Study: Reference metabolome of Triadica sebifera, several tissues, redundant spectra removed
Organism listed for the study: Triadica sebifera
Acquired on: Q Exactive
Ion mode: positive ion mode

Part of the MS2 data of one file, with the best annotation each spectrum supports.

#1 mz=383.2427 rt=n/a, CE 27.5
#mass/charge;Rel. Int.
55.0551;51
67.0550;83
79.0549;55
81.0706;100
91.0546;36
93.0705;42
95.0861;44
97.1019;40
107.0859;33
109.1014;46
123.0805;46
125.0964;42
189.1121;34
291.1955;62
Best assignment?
The ion is C21H35O6+. Estimated probability 1.00.
Peaks:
- 291.1955 C18H27O3+ (loss of C3H8O3)
- 189.1121 C9H17O4+
- 125.0964 C8H13O+
- 123.0805 C8H11O+
- 109.1014 C8H13+
- 107.0859 C8H11+
- 97.1019 C7H13+
- 95.0861 C7H11+
- 93.0705 C7H9+
- 91.0546 C7H7+
- 81.0706 C6H9+
- 79.0549 C6H7+
- 67.0550 C5H7+
- 55.0551 C4H7+

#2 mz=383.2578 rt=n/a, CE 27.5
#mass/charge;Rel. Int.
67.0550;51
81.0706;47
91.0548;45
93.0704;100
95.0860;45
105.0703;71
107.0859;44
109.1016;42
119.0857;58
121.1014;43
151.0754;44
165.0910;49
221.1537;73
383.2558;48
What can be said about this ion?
Likely formula C25H34O3 ([M+H]+, ion C25H35O3+). Estimated probability 0.74.
Possible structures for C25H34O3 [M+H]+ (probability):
- 25% 5,6-epoxy-3-hydroxy-5,6-dihydro-12'-apo-beta-caroten-12'-al, CC(C=O)=CC=CC=C(C)C=CC=C(C)C=CC12OC1(C)CC(O)CC2(C)C
- 4% CC(C=O)=CC=CC=C(C)C=CC=C(C)C=C=C1C(C)(C)CC(O)CC1(C)O
- 3% CC(C=CC=C(C)C=CC1=C(C)C(=O)C(O)CC1(C)C)=CC=CC=C(C)CO (in silico)
- 68% something else
Peaks:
- 383.2558 precursor
- 221.1537 C14H21O2+
- 165.0910 C10H13O2+
- 151.0754 C9H11O2+
- 121.1014 C9H13+
- 119.0857 C9H11+
- 109.1016 C8H13+
- 107.0859 C8H11+
- 105.0703 C8H9+
- 95.0860 C7H11+
- 93.0704 C7H9+
- 91.0548 C7H7+
- 81.0706 C6H9+
- 67.0550 C5H7+

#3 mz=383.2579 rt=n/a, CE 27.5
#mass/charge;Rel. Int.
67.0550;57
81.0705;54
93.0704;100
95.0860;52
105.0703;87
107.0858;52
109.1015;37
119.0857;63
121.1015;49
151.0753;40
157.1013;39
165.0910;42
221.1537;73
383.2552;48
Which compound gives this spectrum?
Likely formula C25H34O3 ([M+H]+, ion C25H35O3+). Estimated probability 0.74.
Possible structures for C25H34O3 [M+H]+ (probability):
- 25% 5,6-epoxy-3-hydroxy-5,6-dihydro-12'-apo-beta-caroten-12'-al, CC(C=O)=CC=CC=C(C)C=CC=C(C)C=CC12OC1(C)CC(O)CC2(C)C
- 4% CC(C=O)=CC=CC=C(C)C=CC=C(C)C=C=C1C(C)(C)CC(O)CC1(C)O
- 3% CC(C=CC=C(C)C=CC1=C(C)C(=O)C(O)CC1(C)C)=CC=CC=C(C)CO (in silico)
- 68% something else
Peaks:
- 383.2552 precursor
- 221.1537 C14H21O2+
- 165.0910 C10H13O2+
- 157.1013 C12H13+
- 151.0753 C9H11O2+
- 121.1015 C9H13+
- 119.0857 C9H11+
- 109.1015 C8H13+
- 107.0858 C8H11+
- 105.0703 C8H9+
- 95.0860 C7H11+
- 93.0704 C7H9+
- 81.0705 C6H9+
- 67.0550 C5H7+

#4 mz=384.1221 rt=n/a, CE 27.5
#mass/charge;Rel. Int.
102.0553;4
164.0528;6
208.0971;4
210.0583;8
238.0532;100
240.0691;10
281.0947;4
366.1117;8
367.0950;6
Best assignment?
Likely formula C16H21N3O6S ([M+H]+, ion C16H22N3O6S+). Estimated probability 0.95.
Peaks:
- 366.1117 C16H20N3O5S+ (loss of H2O)
- 240.0691 C11H14NO3S+
- 238.0532 C11H12NO3S+
- 210.0583 C10H12NO2S+
- 208.0971 C11H14NO3+
- 164.0528 C9H10NS+

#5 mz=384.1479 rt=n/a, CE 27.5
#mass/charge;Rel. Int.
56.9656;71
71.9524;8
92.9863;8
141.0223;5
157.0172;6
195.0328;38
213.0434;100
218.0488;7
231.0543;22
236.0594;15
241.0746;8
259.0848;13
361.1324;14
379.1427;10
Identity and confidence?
Unassigned.

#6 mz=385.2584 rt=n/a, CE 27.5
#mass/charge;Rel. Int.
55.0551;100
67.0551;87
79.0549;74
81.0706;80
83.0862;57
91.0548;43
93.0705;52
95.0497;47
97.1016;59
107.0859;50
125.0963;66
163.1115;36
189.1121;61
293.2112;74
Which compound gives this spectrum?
The ion is C21H37O6+. Estimated probability 1.00.
Peaks:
- 293.2112 C18H29O3+ (loss of C3H8O3)
- 189.1121 C9H17O4+
- 163.1115 C11H15O+
- 125.0963 C8H13O+
- 107.0859 C8H11+
- 97.1016 C7H13+
- 95.0497 C6H7O+
- 93.0705 C7H9+
- 91.0548 C7H7+
- 83.0862 C6H11+
- 81.0706 C6H9+
- 79.0549 C6H7+
- 67.0551 C5H7+
- 55.0551 C4H7+

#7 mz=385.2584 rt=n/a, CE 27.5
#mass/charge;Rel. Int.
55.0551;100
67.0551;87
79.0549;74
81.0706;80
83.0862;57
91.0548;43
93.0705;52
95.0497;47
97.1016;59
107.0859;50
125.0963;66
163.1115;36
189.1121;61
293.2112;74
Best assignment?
The ion is C21H37O6+. Estimated probability 1.00.
Peaks:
- 293.2112 C18H29O3+ (loss of C3H8O3)
- 189.1121 C9H17O4+
- 163.1115 C11H15O+
- 125.0963 C8H13O+
- 107.0859 C8H11+
- 97.1016 C7H13+
- 95.0497 C6H7O+
- 93.0705 C7H9+
- 91.0548 C7H7+
- 83.0862 C6H11+
- 81.0706 C6H9+
- 79.0549 C6H7+
- 67.0551 C5H7+
- 55.0551 C4H7+

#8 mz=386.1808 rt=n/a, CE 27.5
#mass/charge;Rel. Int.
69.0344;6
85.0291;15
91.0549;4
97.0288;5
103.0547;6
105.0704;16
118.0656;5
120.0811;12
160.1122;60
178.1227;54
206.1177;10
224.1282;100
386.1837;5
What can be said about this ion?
Likely formula C18H27NO8 ([M+H]+, ion C18H28NO8+). Likely class: Carboxylic acids and derivatives. Estimated probability 1.00.
Possible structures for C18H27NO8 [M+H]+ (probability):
- 21% CC(CNC(Cc1ccccc1)C(=O)O)OC1OC(CO)C(O)C(O)C1O (in silico)
- 79% something else
Peaks:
- 386.1837 precursor
- 224.1282 C12H18NO3+
- 206.1177 C12H16NO2+
- 178.1227 C11H16NO+
- 160.1122 C11H14N+
- 120.0811 C8H10N+
- 118.0656 C8H8N+
- 105.0704 C8H9+
- 103.0547 C8H7+
- 97.0288 C5H5O2+
- 91.0549 C7H7+
- 85.0291 C4H5O2+
- 69.0344 C4H5O+

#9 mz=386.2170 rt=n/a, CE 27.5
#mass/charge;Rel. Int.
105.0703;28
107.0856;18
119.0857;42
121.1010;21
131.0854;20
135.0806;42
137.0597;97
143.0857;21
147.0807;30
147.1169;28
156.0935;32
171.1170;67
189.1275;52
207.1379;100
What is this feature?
Likely formula C19H28O7 ([M+NH4]+, ion C19H32NO7+). Estimated probability 0.98.
Peaks:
- 207.1379 C13H19O2+
- 189.1275 C13H17O+
- 171.1170 C13H15+
- 156.0935 C12H12+•
- 147.1169 C11H15+
- 147.0807 C10H11O+
- 143.0857 C11H11+
- 137.0597 C8H9O2+
- 135.0806 C9H11O+
- 131.0854 C10H11+
- 121.1010 C9H13+
- 119.0857 C9H11+
- 107.0856 C8H11+
- 105.0703 C8H9+

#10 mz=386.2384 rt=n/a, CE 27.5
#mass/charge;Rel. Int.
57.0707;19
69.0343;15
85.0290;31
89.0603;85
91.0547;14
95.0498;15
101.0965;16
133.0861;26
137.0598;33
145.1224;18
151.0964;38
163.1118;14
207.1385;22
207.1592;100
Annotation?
Likely formula C16H32O9 ([M+NH4]+, ion C16H36NO9+). Estimated probability 0.95.
Possible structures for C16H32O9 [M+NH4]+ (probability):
- 22% CCCCOCCOCCOCCOC1OC(CO)C(O)C(O)C1O (in silico)
- 78% something else
Peaks:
- 207.1592 C10H23O4+
- 207.1385 C13H19O2+
- 163.1118 C11H15O+
- 151.0964 C6H15O4+
- 145.1224 C8H17O2+
- 137.0598 C8H9O2+
- 133.0861 C6H13O3+
- 101.0965 C6H13O+
- 95.0498 C6H7O+
- 91.0547 C7H7+
- 89.0603 C4H9O2+
- 85.0290 C4H5O2+
- 69.0343 C4H5O+
- 57.0707 C4H9+

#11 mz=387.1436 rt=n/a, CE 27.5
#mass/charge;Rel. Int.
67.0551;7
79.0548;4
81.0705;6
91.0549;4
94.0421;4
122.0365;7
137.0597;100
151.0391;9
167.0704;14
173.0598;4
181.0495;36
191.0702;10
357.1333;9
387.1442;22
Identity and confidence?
The ion is C21H23O7+. Estimated probability 1.00.
Peaks:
- 387.1442 precursor
- 357.1333 C20H21O6+ (loss of CH2O)
- 191.0702 C11H11O3+
- 181.0495 C9H9O4+
- 173.0598 C11H9O2+
- 167.0704 C9H11O3+
- 151.0391 C8H7O3+
- 137.0597 C8H9O2+
- 91.0549 C7H7+
- 81.0705 C6H9+
- 79.0548 C6H7+
- 67.0551 C5H7+

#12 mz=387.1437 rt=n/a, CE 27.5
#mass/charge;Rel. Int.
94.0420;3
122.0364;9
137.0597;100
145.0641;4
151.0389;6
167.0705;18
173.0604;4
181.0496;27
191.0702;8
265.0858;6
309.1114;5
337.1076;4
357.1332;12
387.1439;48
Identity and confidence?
The ion is C21H23O7+. Estimated probability 1.00.
Peaks:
- 387.1439 precursor
- 357.1332 C20H21O6+ (loss of CH2O)
- 265.0858 C17H13O3+
- 191.0702 C11H11O3+
- 181.0496 C9H9O4+
- 167.0705 C9H11O3+
- 151.0389 C8H7O3+
- 137.0597 C8H9O2+

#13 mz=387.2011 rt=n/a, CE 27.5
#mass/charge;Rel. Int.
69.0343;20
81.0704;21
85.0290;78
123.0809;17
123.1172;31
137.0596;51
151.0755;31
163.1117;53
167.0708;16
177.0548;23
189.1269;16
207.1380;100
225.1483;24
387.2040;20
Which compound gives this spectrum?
The ion is C19H31O8+. Estimated probability 1.00.
Peaks:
- 387.2040 precursor
- 225.1483 C13H21O3+
- 207.1380 C13H19O2+
- 189.1269 C13H17O+
- 177.0548 C10H9O3+
- 167.0708 C9H11O3+
- 163.1117 C11H15O+
- 151.0755 C9H11O2+
- 137.0596 C8H9O2+
- 123.1172 C9H15+
- 123.0809 C8H11O+
- 85.0290 C4H5O2+
- 81.0704 C6H9+
- 69.0343 C4H5O+

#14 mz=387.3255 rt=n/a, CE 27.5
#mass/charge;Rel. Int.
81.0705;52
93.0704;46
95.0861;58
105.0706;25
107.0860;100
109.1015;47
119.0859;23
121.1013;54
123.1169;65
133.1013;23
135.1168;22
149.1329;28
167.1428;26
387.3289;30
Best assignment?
The ion is C26H43O2+. Estimated probability 0.99.
Peaks:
- 387.3289 precursor
- 167.1428 C11H19O+
- 149.1329 C11H17+
- 135.1168 C10H15+
- 133.1013 C10H13+
- 123.1169 C9H15+
- 121.1013 C9H13+
- 119.0859 C9H11+
- 109.1015 C8H13+
- 107.0860 C8H11+
- 105.0706 C8H9+
- 95.0861 C7H11+
- 93.0704 C7H9+
- 81.0705 C6H9+

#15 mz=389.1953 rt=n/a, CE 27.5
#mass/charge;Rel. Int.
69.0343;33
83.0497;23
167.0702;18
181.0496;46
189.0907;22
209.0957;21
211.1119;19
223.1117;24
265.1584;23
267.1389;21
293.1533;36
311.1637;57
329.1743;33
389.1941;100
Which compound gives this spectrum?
The ion is C22H29O6+. Estimated probability 0.99.
Possible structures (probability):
- 8% Lasiokaurin, C=C1C(=O)C23C(O)C1CCC2C12COC3(O)C(O)C1C(C)(C)CCC2OC(C)=O as [M+H-H2O]+
- 3% C=C1C(C)CCC2(C)C3=C(C(=O)C4(CC4C)C(O)C3=O)C(OC(C)=O)C(O)C12 as [M+H]+
- 89% something else
Peaks:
- 389.1941 precursor
- 329.1743 C20H25O4+ (loss of C2H4O2)
- 311.1637 C20H23O3+ (loss of C2H6O3)
- 293.1533 C20H21O2+ (loss of C2H8O4)
- 267.1389 C18H19O2+
- 265.1584 C19H21O+
- 223.1117 C16H15O+
- 211.1119 C15H15O+
- 209.0957 C15H13O+
- 189.0907 C12H13O2+
- 181.0496 C9H9O4+
- 167.0702 C9H11O3+
- 83.0497 C5H7O+
- 69.0343 C4H5O+

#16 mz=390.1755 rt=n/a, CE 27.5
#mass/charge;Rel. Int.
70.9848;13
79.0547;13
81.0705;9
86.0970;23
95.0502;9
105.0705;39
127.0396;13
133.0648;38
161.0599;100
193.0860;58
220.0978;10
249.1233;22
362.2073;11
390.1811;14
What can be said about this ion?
The ion is C17H28NO9+. Estimated probability 1.00.
Peaks:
- 193.0860 C11H13O3+
- 161.0599 C10H9O2+
- 133.0648 C9H9O+
- 127.0396 C6H7O3+
- 105.0705 C8H9+
- 95.0502 C6H7O+
- 81.0705 C6H9+
- 79.0547 C6H7+

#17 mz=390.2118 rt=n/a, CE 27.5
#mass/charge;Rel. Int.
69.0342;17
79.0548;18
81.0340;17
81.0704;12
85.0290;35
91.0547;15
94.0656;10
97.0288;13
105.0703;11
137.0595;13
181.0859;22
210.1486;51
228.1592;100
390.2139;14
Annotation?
The ion is C18H32NO8+. Estimated probability 0.95.
Peaks:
- 390.2139 precursor
- 228.1592 C12H22NO3+
- 210.1486 C12H20NO2+
- 181.0859 C10H13O3+
- 137.0595 C8H9O2+
- 105.0703 C8H9+
- 97.0288 C5H5O2+
- 94.0656 C6H8N+
- 91.0547 C7H7+
- 85.0290 C4H5O2+
- 81.0704 C6H9+
- 81.0340 C5H5O+
- 79.0548 C6H7+
- 69.0342 C4H5O+

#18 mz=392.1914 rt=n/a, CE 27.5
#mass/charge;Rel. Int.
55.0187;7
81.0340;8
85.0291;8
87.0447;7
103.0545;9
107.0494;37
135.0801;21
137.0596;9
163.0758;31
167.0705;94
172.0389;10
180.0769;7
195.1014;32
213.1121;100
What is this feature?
The ion is C17H30NO9+. Estimated probability 1.00.
Peaks:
- 213.1121 C11H17O4+
- 195.1014 C11H15O3+
- 172.0389 C10H6NO2+
- 167.0705 C9H11O3+
- 163.0758 C10H11O2+
- 137.0596 C8H9O2+
- 135.0801 C9H11O+
- 107.0494 C7H7O+
- 103.0545 C8H7+
- 87.0447 C4H7O2+
- 85.0291 C4H5O2+
- 81.0340 C5H5O+
- 55.0187 C3H3O+

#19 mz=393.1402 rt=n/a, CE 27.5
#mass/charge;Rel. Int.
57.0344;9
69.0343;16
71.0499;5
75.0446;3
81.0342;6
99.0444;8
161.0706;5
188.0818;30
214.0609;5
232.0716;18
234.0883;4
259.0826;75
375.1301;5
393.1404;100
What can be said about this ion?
Likely formula C17H20N4O7 ([M+H]+, ion C17H21N4O7+). Likely class: Pteridines and derivatives. Estimated probability 0.97.
Possible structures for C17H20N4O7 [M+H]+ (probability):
- 12% Cc1cc2c(nc3c(=O)[nH]c(=O)nc-3n2CC(O)C(O)C(O)CO)c(O)c1C (in silico)
- 5% COc1cc2c(cc1C)nc1c(=O)[nH]c(=O)nc-1n2CC(O)C(O)C(O)CO
- 4% Cc1cc2nc3c(=O)[nH]c(=O)nc-3n(CC(O)C(O)C(O)CO)c2cc1CO
- 4% Cc1cc2nc3c(=O)[nH]c(=O)nc-3n(CC(O)C(O)C(O)CO)c2c(O)c1C (in silico)
- 75% something else
Peaks:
- 393.1404 precursor
- 375.1301 C17H19N4O6+ (loss of H2O)
- 259.0826 C12H11N4O3+
- 234.0883 C11H12N3O3+
- 232.0716 C11H10N3O3+
- 214.0609 C11H8N3O2+
- 188.0818 C10H10N3O+
- 161.0706 C9H9N2O+
- 99.0444 C5H7O2+
- 81.0342 C5H5O+
- 75.0446 C3H7O2+
- 71.0499 C4H7O+
- 69.0343 C4H5O+
- 57.0344 C3H5O+

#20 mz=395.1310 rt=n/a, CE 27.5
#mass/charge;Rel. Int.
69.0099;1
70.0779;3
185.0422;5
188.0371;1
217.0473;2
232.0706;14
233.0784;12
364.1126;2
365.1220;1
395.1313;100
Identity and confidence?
[M+Na]+, C17H24O9, COc1cc(C=CCO)cc(OC)c1OC1OC(CO)C(O)C(O)C1O, Syringin [level 2] No standard was run, so an isomer is possible.
Peaks:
- 395.1313 precursor
- 365.1220 C16H22NaO8+ (loss of CH2O)
- 364.1126 C16H21NaO8+•
- 233.0784 C11H14NaO4+
- 232.0706 C11H13NaO4+•
- 217.0473 C10H10NaO4+
- 185.0422 C6H10NaO5+

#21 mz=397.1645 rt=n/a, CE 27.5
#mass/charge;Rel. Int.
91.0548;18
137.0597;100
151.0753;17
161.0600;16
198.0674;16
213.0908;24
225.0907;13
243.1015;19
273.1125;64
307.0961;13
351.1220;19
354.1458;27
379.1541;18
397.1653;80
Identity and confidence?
The ion is C23H25O6+. Estimated probability 0.98.
Peaks:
- 397.1653 precursor
- 379.1541 C23H23O5+ (loss of H2O)
- 354.1458 C21H22O5+•
- 351.1220 C21H19O5+ (loss of C2H6O)
- 307.0961 C19H15O4+ (loss of C4H10O2)
- 273.1125 C16H17O4+
- 243.1015 C15H15O3+
- 225.0907 C15H13O2+
- 213.0908 C14H13O2+
- 198.0674 C13H10O2+•
- 161.0600 C10H9O2+
- 151.0753 C9H11O2+
- 137.0597 C8H9O2+
- 91.0548 C7H7+

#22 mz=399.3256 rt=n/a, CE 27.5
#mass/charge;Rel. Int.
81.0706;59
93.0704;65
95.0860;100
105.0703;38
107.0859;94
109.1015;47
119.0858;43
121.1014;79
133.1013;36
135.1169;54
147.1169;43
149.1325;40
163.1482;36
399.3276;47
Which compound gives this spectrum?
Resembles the [M+H-2H2O]+ spectrum of Obeticholic acid (CCC1C(O)C2C3CCC(C(C)CCC(=O)O)C3(C)CCC2C2(C)CCC(O)CC12, m/z 385.3101); the precursor differs by +CH2. 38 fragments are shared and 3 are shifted. That gives C27H43O2+. Reads as one more CH2 (methylated form or homolog).
Peaks:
- 399.3276 precursor
- 163.1482 C12H19+
- 149.1325 C11H17+
- 147.1169 C11H15+
- 135.1169 C10H15+
- 133.1013 C10H13+
- 121.1014 C9H13+
- 119.0858 C9H11+
- 109.1015 C8H13+
- 107.0859 C8H11+
- 105.0703 C8H9+
- 95.0860 C7H11+
- 93.0704 C7H9+
- 81.0706 C6H9+

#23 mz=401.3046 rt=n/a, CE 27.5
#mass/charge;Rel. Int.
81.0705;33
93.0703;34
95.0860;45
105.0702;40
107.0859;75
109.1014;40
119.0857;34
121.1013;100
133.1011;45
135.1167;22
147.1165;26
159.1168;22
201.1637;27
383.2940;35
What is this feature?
The ion is C26H41O3+. Estimated probability 0.99.
Peaks:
- 383.2940 C26H39O2+ (loss of H2O)
- 201.1637 C15H21+
- 159.1168 C12H15+
- 147.1165 C11H15+
- 135.1167 C10H15+
- 133.1011 C10H13+
- 121.1013 C9H13+
- 119.0857 C9H11+
- 109.1014 C8H13+
- 107.0859 C8H11+
- 105.0702 C8H9+
- 95.0860 C7H11+
- 93.0703 C7H9+
- 81.0705 C6H9+

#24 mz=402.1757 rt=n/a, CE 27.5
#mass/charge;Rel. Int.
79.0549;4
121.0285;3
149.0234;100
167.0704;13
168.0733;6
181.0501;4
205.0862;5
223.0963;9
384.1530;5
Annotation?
Likely formula C18H24O9 ([M+NH4]+, ion C18H28NO9+). Estimated probability 0.94.
Possible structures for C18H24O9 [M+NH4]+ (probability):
- 20% CCCCOC(=O)c1ccccc1C(=O)OC1OC(CO)C(O)C(O)C1O (in silico)
- 5% CCCCC1(O)OC(=O)c2cccc(OC3OC(CO)C(O)C(O)C3O)c21
- 75% something else
Peaks:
- 223.0963 C12H15O4+
- 205.0862 C12H13O3+
- 181.0501 C9H9O4+
- 167.0704 C9H11O3+
- 149.0234 C8H5O3+

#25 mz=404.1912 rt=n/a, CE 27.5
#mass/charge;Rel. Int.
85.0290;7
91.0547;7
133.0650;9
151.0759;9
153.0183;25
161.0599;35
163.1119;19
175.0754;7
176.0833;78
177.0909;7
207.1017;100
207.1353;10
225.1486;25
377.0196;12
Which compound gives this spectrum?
Likely formula C18H26O9 ([M+NH4]+, ion C18H30NO9+). Estimated probability 0.95.
Possible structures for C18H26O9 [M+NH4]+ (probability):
- 15% Juniperoside, COc1cc(C=CCOC2OC(CO)C(O)C(O)C2O)cc(OC)c1OC
- 85% something else
Peaks:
- 225.1486 C13H21O3+
- 207.1017 C12H15O3+
- 177.0909 C11H13O2+
- 176.0833 C11H12O2+•
- 175.0754 C11H11O2+
- 163.1119 C11H15O+
- 161.0599 C10H9O2+
- 153.0183 C7H5O4+
- 151.0759 C9H11O2+
- 133.0650 C9H9O+
- 91.0547 C7H7+
- 85.0290 C4H5O2+

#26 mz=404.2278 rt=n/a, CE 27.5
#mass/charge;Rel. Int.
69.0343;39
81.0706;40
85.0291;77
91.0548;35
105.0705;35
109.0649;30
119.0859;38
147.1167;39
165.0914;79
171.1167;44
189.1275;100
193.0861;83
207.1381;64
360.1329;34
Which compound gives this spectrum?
Likely formula C19H30O8 ([M+NH4]+, ion C19H34NO8+). Estimated probability 0.99.
Possible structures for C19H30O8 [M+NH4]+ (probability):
- 16% Sonchuionoside C, CC(=O)C=CC1=C(C)C(O)C(OC2OC(CO)C(O)C(O)C2O)CC1(C)C
- 10% Citroside A, CC(=O)C=C=C1C(C)(C)CC(O)CC1(C)OC1OC(CO)C(O)C(O)C1O
- 9% CC(=O)C=CC12OC1(C)CC(OC1OC(CO)C(O)C(O)C1O)CC2(C)C
- 65% something else
Peaks:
- 207.1381 C13H19O2+
- 193.0861 C11H13O3+
- 189.1275 C13H17O+
- 171.1167 C13H15+
- 165.0914 C10H13O2+
- 147.1167 C11H15+
- 119.0859 C9H11+
- 109.0649 C7H9O+
- 105.0705 C8H9+
- 91.0548 C7H7+
- 85.0291 C4H5O2+
- 81.0706 C6H9+
- 69.0343 C4H5O+

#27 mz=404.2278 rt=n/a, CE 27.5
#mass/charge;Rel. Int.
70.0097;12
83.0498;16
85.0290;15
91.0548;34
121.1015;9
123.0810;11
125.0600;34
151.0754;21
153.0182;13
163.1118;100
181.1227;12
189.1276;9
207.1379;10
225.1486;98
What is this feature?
Likely formula C19H30O8 ([M+NH4]+, ion C19H34NO8+). Estimated probability 0.99.
Peaks:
- 225.1486 C13H21O3+
- 207.1379 C13H19O2+
- 189.1276 C13H17O+
- 181.1227 C11H17O2+
- 163.1118 C11H15O+
- 153.0182 C7H5O4+
- 151.0754 C9H11O2+
- 125.0600 C7H9O2+
- 123.0810 C8H11O+
- 121.1015 C9H13+
- 91.0548 C7H7+
- 85.0290 C4H5O2+
- 83.0498 C5H7O+

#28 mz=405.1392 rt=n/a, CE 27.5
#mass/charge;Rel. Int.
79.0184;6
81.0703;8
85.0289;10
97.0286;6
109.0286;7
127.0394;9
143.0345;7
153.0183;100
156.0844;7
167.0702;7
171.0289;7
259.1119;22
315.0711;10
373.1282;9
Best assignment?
Likely formula C17H24O11 ([M+H]+, ion C17H25O11+). Estimated probability 0.96.
Possible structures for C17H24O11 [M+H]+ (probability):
- 11% CC(O)C(C)OC1OC(COC(=O)c2cc(O)c(O)c(O)c2)C(O)C(O)C1O (in silico)
- 89% something else
Peaks:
- 315.0711 C13H15O9+ (loss of C4H10O2)
- 171.0289 C7H7O5+
- 167.0702 C9H11O3+
- 153.0183 C7H5O4+
- 143.0345 C6H7O4+
- 127.0394 C6H7O3+
- 109.0286 C6H5O2+
- 97.0286 C5H5O2+
- 85.0289 C4H5O2+
- 81.0703 C6H9+
- 79.0184 C5H3O+

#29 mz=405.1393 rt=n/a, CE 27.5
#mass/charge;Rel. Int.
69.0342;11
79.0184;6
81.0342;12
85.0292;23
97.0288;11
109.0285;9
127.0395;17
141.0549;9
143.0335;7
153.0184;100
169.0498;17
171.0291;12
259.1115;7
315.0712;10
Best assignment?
Likely formula C17H24O11 ([M+H]+, ion C17H25O11+). Estimated probability 0.97.
Possible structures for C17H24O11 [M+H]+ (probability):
- 11% CC(O)C(C)OC1OC(COC(=O)c2cc(O)c(O)c(O)c2)C(O)C(O)C1O (in silico)
- 89% something else
Peaks:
- 315.0712 C13H15O9+ (loss of C4H10O2)
- 171.0291 C7H7O5+
- 169.0498 C8H9O4+
- 153.0184 C7H5O4+
- 143.0335 C6H7O4+
- 141.0549 C7H9O3+
- 127.0395 C6H7O3+
- 109.0285 C6H5O2+
- 97.0288 C5H5O2+
- 85.0292 C4H5O2+
- 81.0342 C5H5O+
- 79.0184 C5H3O+
- 69.0342 C4H5O+

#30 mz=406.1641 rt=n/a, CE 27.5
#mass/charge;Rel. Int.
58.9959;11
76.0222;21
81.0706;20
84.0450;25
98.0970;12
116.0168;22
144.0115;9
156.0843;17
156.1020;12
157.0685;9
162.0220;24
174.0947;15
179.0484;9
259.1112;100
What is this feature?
Likely formula C16H27N3O7S ([M+H]+, ion C16H28N3O7S+). Estimated probability 0.93.
Possible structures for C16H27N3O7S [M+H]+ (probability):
- 30% CCCC(CC=O)SCC(NC(=O)CCC(N)C(=O)O)C(=O)NCC(=O)O
- 70% something else
Peaks:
- 259.1112 C11H19N2O3S+
- 174.0947 C8H16NOS+
- 162.0220 C5H8NO3S+
- 157.0685 C8H13OS+
- 156.1020 C8H14NO2+
- 156.0843 C8H14NS+
- 144.0115 C5H6NO2S+
- 116.0168 C4H6NOS+
- 98.0970 C6H12N+
- 84.0450 C4H6NO+
- 81.0706 C6H9+
- 76.0222 C2H6NS+
- 58.9959 C2H3S+

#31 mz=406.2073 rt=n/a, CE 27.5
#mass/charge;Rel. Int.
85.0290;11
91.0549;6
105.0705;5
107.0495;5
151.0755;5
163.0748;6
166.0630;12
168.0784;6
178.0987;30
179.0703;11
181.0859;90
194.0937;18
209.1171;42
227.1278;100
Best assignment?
Likely formula C18H28O9 ([M+NH4]+, ion C18H32NO9+). Estimated probability 0.95.
Possible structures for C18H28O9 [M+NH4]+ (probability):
- 50% COc1cc(CCCOC2OC(CO)C(O)C(O)C2O)cc(OC)c1OC
- 50% something else
Peaks:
- 227.1278 C12H19O4+
- 209.1171 C12H17O3+
- 194.0937 C11H14O3+•
- 181.0859 C10H13O3+
- 179.0703 C10H11O3+
- 178.0987 C11H14O2+•
- 166.0630 C9H10O3+•
- 163.0748 C10H11O2+
- 151.0755 C9H11O2+
- 107.0495 C7H7O+
- 105.0705 C8H9+
- 91.0549 C7H7+
- 85.0290 C4H5O2+

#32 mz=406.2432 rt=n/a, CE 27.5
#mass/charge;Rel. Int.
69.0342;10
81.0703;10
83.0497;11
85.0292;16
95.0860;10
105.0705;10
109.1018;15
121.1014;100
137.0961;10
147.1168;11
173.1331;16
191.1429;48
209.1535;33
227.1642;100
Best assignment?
Likely formula C19H32O8 ([M+NH4]+, ion C19H36NO8+). Estimated probability 0.95.
Peaks:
- 227.1642 C13H23O3+
- 209.1535 C13H21O2+
- 191.1429 C13H19O+
- 173.1331 C13H17+
- 147.1168 C11H15+
- 137.0961 C9H13O+
- 121.1014 C9H13+
- 109.1018 C8H13+
- 105.0705 C8H9+
- 95.0860 C7H11+
- 85.0292 C4H5O2+
- 83.0497 C5H7O+
- 81.0703 C6H9+
- 69.0342 C4H5O+

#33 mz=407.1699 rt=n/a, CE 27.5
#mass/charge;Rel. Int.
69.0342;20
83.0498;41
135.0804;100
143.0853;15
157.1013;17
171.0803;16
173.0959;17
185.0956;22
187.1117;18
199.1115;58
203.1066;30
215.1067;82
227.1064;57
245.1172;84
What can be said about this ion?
The ion is C21H27O8+. Estimated probability 0.98.
Possible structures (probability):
- 5% CC(C=CC1(O)C(C)=CC(=O)CC1(C)COC(=O)CC(C)(O)CC(=O)O)=CC(=O)O as [M+H-H2O]+
- 4% CC(C=CC1(O)C(C)=CC(=O)CC1(C)COC(=O)CC(C)=CC(=O)O)=CC(=O)O as [M+H]+ (in silico)
- 4% CC(C=CC1(O)C(C)=CC(=O)CC1(C)CO)=CC(=O)OC(C)(CC(=O)O)CC(=O)O as [M+H-H2O]+
- 87% something else
Peaks:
- 245.1172 C15H17O3+
- 227.1064 C15H15O2+
- 215.1067 C14H15O2+
- 203.1066 C13H15O2+
- 199.1115 C14H15O+
- 187.1117 C13H15O+
- 185.0956 C13H13O+
- 173.0959 C12H13O+
- 171.0803 C12H11O+
- 157.1013 C12H13+
- 143.0853 C11H11+
- 135.0804 C9H11O+
- 83.0498 C5H7O+
- 69.0342 C4H5O+
